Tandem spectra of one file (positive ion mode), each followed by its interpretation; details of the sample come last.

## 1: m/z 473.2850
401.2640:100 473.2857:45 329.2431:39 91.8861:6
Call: Unknown. It comes off at 12.6 min.

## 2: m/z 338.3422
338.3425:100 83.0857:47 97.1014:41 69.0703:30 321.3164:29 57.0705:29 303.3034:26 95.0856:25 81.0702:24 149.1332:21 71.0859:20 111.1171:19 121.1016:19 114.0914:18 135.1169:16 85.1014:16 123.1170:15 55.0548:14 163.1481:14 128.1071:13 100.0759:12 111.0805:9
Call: [M+H]+ of FA 22:1 amide, C22H43NO; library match, given at the level the spectrum supports. Class: fatty acid amide. It comes off at 13.4 min.
Assigned peaks: m/z 338.3425 C22H44NO+ precursor | m/z 321.3164 C22H41O+ | m/z 163.1481 C12H19+ | m/z 149.1332 C11H17+ | m/z 135.1169 C10H15+ | m/z 128.1071 C7H14NO+ | m/z 123.1170 C9H15+ | m/z 121.1016 C9H13+ | m/z 114.0914 C6H12NO+ | m/z 111.1171 C8H15+ | m/z 111.0805 C7H11O+ | m/z 100.0759 C5H10NO+ | m/z 97.1014 C7H13+ | m/z 95.0856 C7H11+ | m/z 85.1014 C6H13+ | m/z 83.0857 C6H11+ | m/z 81.0702 C6H9+ | m/z 71.0859 C5H11+ | m/z 69.0703 C5H9+ | m/z 57.0705 C4H9+ | m/z 55.0548 C4H7+

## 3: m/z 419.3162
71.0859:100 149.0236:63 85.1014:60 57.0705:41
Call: Formula C26H42O4 ([M+H]+), rings plus double bonds: 6. No structure assigned. It comes off at 13.3 min.
Assigned peaks: m/z 149.0236 C8H5O3+ | m/z 85.1014 C6H13+ | m/z 71.0859 C5H11+ | m/z 57.0705 C4H9+

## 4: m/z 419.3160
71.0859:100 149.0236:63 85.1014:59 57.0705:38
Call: Formula C26H42O4 ([M+H]+), rings plus double bonds: 6. No structure assigned. It comes off at 13.8 min.
Assigned peaks: m/z 149.0236 C8H5O3+ | m/z 85.1014 C6H13+ | m/z 71.0859 C5H11+ | m/z 57.0705 C4H9+

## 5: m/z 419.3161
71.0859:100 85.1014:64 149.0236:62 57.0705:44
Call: C26H43O4+ fits the precursor and fragments; [M+H]+ of C26H42O4. Structure not assigned. It comes off at 13.7 min.
Assigned peaks: m/z 149.0236 C8H5O3+ | m/z 85.1014 C6H13+ | m/z 71.0859 C5H11+ | m/z 57.0705 C4H9+

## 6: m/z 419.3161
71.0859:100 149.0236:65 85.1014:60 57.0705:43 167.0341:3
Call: Formula C26H42O4 ([M+H]+), rings plus double bonds: 6. No structure assigned. It comes off at 12.7 min.
Assigned peaks: m/z 149.0236 C8H5O3+ | m/z 85.1014 C6H13+ | m/z 71.0859 C5H11+ | m/z 57.0705 C4H9+

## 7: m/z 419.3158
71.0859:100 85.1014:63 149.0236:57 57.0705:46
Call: Formula only (level 4): C26H42O4, [M+H]+. It comes off at 12.8 min.
Assigned peaks: m/z 149.0236 C8H5O3+ | m/z 85.1014 C6H13+ | m/z 71.0859 C5H11+ | m/z 57.0705 C4H9+

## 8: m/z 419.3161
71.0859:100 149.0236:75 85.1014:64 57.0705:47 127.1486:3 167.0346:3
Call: Formula C26H42O4 ([M+H]+), rings plus double bonds: 6. No structure assigned. It comes off at 13.6 min.
Assigned peaks: m/z 149.0236 C8H5O3+ | m/z 85.1014 C6H13+ | m/z 71.0859 C5H11+ | m/z 57.0705 C4H9+

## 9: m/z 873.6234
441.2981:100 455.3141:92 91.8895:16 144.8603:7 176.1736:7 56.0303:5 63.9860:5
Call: Unknown. It comes off at 12.8 min.

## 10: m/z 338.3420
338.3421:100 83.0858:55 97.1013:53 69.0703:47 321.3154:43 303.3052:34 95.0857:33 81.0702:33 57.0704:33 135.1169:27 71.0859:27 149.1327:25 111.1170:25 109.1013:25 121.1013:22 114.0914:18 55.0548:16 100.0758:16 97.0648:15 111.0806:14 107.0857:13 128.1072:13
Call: FA 22:1 amide, C22H43NO, [M+H]+ (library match). It comes off at 12.9 min.
Assigned peaks: m/z 338.3421 C22H44NO+ precursor | m/z 321.3154 C22H41O+ | m/z 303.3052 C22H39+ | m/z 149.1327 C11H17+ | m/z 135.1169 C10H15+ | m/z 128.1072 C7H14NO+ | m/z 121.1013 C9H13+ | m/z 114.0914 C6H12NO+ | m/z 111.1170 C8H15+ | m/z 111.0806 C7H11O+ | m/z 109.1013 C8H13+ | m/z 107.0857 C8H11+ | m/z 100.0758 C5H10NO+ | m/z 97.1013 C7H13+ | m/z 97.0648 C6H9O+ | m/z 95.0857 C7H11+ | m/z 83.0858 C6H11+ | m/z 81.0702 C6H9+ | m/z 71.0859 C5H11+ | m/z 69.0703 C5H9+ | m/z 57.0704 C4H9+ | m/z 55.0548 C4H7+

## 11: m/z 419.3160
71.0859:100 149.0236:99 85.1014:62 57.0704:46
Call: Level 4: C26H42O4 | [M+H]+. It comes off at 12.9 min.
Assigned peaks: m/z 149.0236 C8H5O3+ | m/z 85.1014 C6H13+ | m/z 71.0859 C5H11+ | m/z 57.0704 C4H9+

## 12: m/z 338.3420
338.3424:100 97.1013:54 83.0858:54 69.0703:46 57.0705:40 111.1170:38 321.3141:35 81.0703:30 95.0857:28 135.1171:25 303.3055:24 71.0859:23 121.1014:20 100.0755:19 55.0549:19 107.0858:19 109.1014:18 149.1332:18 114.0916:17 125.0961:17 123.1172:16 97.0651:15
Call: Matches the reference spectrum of FA 22:1 amide: C22H43NO, ion [M+H]+. It comes off at 12.6 min.
Assigned peaks: m/z 338.3424 C22H44NO+ precursor | m/z 303.3055 C22H39+ | m/z 149.1332 C11H17+ | m/z 135.1171 C10H15+ | m/z 125.0961 C8H13O+ | m/z 123.1172 C9H15+ | m/z 121.1014 C9H13+ | m/z 114.0916 C6H12NO+ | m/z 111.1170 C8H15+ | m/z 109.1014 C8H13+ | m/z 107.0858 C8H11+ | m/z 100.0755 C5H10NO+ | m/z 97.1013 C7H13+ | m/z 97.0651 C6H9O+ | m/z 95.0857 C7H11+ | m/z 83.0858 C6H11+ | m/z 81.0703 C6H9+ | m/z 71.0859 C5H11+ | m/z 69.0703 C5H9+ | m/z 57.0705 C4H9+ | m/z 55.0549 C4H7+

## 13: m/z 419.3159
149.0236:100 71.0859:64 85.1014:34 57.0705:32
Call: Level 4: C26H42O4 | [M+H]+. It comes off at 13.1 min.
Assigned peaks: m/z 149.0236 C8H5O3+ | m/z 85.1014 C6H13+ | m/z 71.0859 C5H11+ | m/z 57.0705 C4H9+

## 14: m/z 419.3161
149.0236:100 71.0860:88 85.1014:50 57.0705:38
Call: Ion C26H43O4+; neutral C26H42O4, RDBE 6; structure open. It comes off at 13.0 min.
Assigned peaks: m/z 149.0236 C8H5O3+ | m/z 85.1014 C6H13+ | m/z 71.0860 C5H11+ | m/z 57.0705 C4H9+

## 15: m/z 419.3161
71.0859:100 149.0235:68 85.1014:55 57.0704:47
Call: Ion C26H43O4+; neutral C26H42O4, RDBE 6; structure open. It comes off at 13.4 min.
Assigned peaks: m/z 149.0235 C8H5O3+ | m/z 85.1014 C6H13+ | m/z 71.0859 C5H11+ | m/z 57.0704 C4H9+

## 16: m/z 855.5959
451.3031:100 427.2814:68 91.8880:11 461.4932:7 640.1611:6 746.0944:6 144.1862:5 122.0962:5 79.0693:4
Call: No annotation. It comes off at 12.6 min.

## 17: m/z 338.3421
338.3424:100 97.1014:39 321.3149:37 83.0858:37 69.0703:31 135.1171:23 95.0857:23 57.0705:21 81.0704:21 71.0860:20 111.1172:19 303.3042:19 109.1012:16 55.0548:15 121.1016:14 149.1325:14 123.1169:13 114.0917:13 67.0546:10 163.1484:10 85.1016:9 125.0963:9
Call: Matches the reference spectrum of FA 22:1 amide: C22H43NO, ion [M+H]+. It comes off at 13.3 min.
Assigned peaks: m/z 338.3424 C22H44NO+ precursor | m/z 321.3149 C22H41O+ | m/z 303.3042 C22H39+ | m/z 163.1484 C12H19+ | m/z 149.1325 C11H17+ | m/z 135.1171 C10H15+ | m/z 125.0963 C8H13O+ | m/z 123.1169 C9H15+ | m/z 121.1016 C9H13+ | m/z 114.0917 C6H12NO+ | m/z 111.1172 C8H15+ | m/z 109.1012 C8H13+ | m/z 97.1014 C7H13+ | m/z 95.0857 C7H11+ | m/z 85.1016 C6H13+ | m/z 83.0858 C6H11+ | m/z 81.0704 C6H9+ | m/z 71.0860 C5H11+ | m/z 69.0703 C5H9+ | m/z 67.0546 C5H7+ | m/z 57.0705 C4H9+ | m/z 55.0548 C4H7+

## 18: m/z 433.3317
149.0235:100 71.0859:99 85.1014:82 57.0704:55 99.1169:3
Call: The ion is C27H45O4+. Class: Benzene and substituted derivatives. (p = 1.00). It comes off at 13.2 min.
Assigned peaks: m/z 149.0235 C8H5O3+ | m/z 85.1014 C6H13+ | m/z 71.0859 C5H11+ | m/z 57.0704 C4H9+

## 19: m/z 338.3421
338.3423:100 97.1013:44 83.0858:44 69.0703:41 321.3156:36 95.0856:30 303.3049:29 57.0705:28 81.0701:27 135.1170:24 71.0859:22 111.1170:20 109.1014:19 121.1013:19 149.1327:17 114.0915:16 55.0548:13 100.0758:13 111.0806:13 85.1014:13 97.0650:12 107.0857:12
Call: Lipid FA 22:1 amide (C22H43NO, [M+H]+), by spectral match. Compound class: fatty acid amide. It comes off at 12.8 min.
Assigned peaks: m/z 338.3423 C22H44NO+ precursor | m/z 321.3156 C22H41O+ | m/z 303.3049 C22H39+ | m/z 149.1327 C11H17+ | m/z 135.1170 C10H15+ | m/z 121.1013 C9H13+ | m/z 114.0915 C6H12NO+ | m/z 111.1170 C8H15+ | m/z 111.0806 C7H11O+ | m/z 109.1014 C8H13+ | m/z 107.0857 C8H11+ | m/z 100.0758 C5H10NO+ | m/z 97.1013 C7H13+ | m/z 97.0650 C6H9O+ | m/z 95.0856 C7H11+ | m/z 85.1014 C6H13+ | m/z 83.0858 C6H11+ | m/z 81.0701 C6H9+ | m/z 71.0859 C5H11+ | m/z 69.0703 C5H9+ | m/z 57.0705 C4H9+ | m/z 55.0548 C4H7+

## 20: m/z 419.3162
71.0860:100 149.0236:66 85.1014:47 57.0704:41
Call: C26H43O4+ fits the precursor and fragments; [M+H]+ of C26H42O4. Structure not assigned. It comes off at 13.2 min.
Assigned peaks: m/z 149.0236 C8H5O3+ | m/z 85.1014 C6H13+ | m/z 71.0860 C5H11+ | m/z 57.0704 C4H9+

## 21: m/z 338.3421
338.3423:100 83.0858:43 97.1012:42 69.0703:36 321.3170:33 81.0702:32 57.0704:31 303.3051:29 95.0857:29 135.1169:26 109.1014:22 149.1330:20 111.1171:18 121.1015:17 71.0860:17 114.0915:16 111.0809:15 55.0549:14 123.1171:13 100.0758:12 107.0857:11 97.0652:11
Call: FA 22:1 amide, C22H43NO, [M+H]+ (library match). It comes off at 13.2 min.
Assigned peaks: m/z 338.3423 C22H44NO+ precursor | m/z 303.3051 C22H39+ | m/z 149.1330 C11H17+ | m/z 135.1169 C10H15+ | m/z 123.1171 C9H15+ | m/z 121.1015 C9H13+ | m/z 114.0915 C6H12NO+ | m/z 111.1171 C8H15+ | m/z 111.0809 C7H11O+ | m/z 109.1014 C8H13+ | m/z 107.0857 C8H11+ | m/z 100.0758 C5H10NO+ | m/z 97.1012 C7H13+ | m/z 97.0652 C6H9O+ | m/z 95.0857 C7H11+ | m/z 83.0858 C6H11+ | m/z 81.0702 C6H9+ | m/z 71.0860 C5H11+ | m/z 69.0703 C5H9+ | m/z 57.0704 C4H9+ | m/z 55.0549 C4H7+

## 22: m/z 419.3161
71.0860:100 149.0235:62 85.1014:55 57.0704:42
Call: Best formula C26H42O4 as [M+H]+; not identified further. It comes off at 13.5 min.
Assigned peaks: m/z 149.0235 C8H5O3+ | m/z 85.1014 C6H13+ | m/z 71.0860 C5H11+ | m/z 57.0704 C4H9+

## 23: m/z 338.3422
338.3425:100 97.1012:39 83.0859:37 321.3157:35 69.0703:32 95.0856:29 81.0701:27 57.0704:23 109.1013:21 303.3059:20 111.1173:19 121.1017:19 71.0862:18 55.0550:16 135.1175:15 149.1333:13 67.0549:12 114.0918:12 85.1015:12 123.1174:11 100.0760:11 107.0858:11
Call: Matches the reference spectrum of FA 22:1 amide: C22H43NO, ion [M+H]+. Double-bond position and branching are not determined. Class: fatty acid amide. It comes off at 13.6 min.
Assigned peaks: m/z 338.3425 C22H44NO+ precursor | m/z 321.3157 C22H41O+ | m/z 303.3059 C22H39+ | m/z 149.1333 C11H17+ | m/z 135.1175 C10H15+ | m/z 123.1174 C9H15+ | m/z 121.1017 C9H13+ | m/z 114.0918 C6H12NO+ | m/z 111.1173 C8H15+ | m/z 109.1013 C8H13+ | m/z 107.0858 C8H11+ | m/z 100.0760 C5H10NO+ | m/z 97.1012 C7H13+ | m/z 95.0856 C7H11+ | m/z 85.1015 C6H13+ | m/z 83.0859 C6H11+ | m/z 81.0701 C6H9+ | m/z 71.0862 C5H11+ | m/z 69.0703 C5H9+ | m/z 67.0549 C5H7+ | m/z 57.0704 C4H9+ | m/z 55.0550 C4H7+

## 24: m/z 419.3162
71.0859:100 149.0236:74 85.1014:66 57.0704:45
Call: C26H43O4+ fits the precursor and fragments; [M+H]+ of C26H42O4. Structure not assigned. It comes off at 13.3 min.
Assigned peaks: m/z 149.0236 C8H5O3+ | m/z 85.1014 C6H13+ | m/z 71.0859 C5H11+ | m/z 57.0704 C4H9+

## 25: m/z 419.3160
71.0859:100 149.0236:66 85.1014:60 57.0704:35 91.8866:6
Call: Ion C26H43O4+; neutral C26H42O4, RDBE 6; structure open. It comes off at 12.6 min.
Assigned peaks: m/z 149.0236 C8H5O3+ | m/z 85.1014 C6H13+ | m/z 71.0859 C5H11+ | m/z 57.0704 C4H9+

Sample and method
Mass spectrometer: Q Exactive
Sample metadata: extract: methanol-water 1:1; material: Burger; method: reverse phase C18, positive ESI, Q Exactive
Dataset: Burger ingredients common human diet
